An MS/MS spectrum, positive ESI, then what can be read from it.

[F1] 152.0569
(152.0569, 100.00) C5H6N5O+ precursor
(135.0304, 32.40) C5H3N4O+
(110.0353, 14.70) C4H4N3O+
(107.0497, 13.90)
(135.0441, 6.00)
(110.9757, 4.20)
(134.0603, 3.50)
(56.9657, 3.40)
(128.9861, 3.20)
(128.0457, 3.10)
(106.0657, 3.00)
(147.0141, 2.80)
(115.0244, 1.90)
(57.0344, 1.80)
(109.0515, 1.80)
(119.0191, 1.80)
(79.0549, 1.70)
(101.0087, 1.70)
(129.0031, 1.70)
(129.0400, 1.60)
(147.0503, 1.30)
(98.9759, 1.10)
Assignment: Composition C5H6N5O+; not identified further. (p = 0.99).

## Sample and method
Instrument: Q Exactive Orbitrap
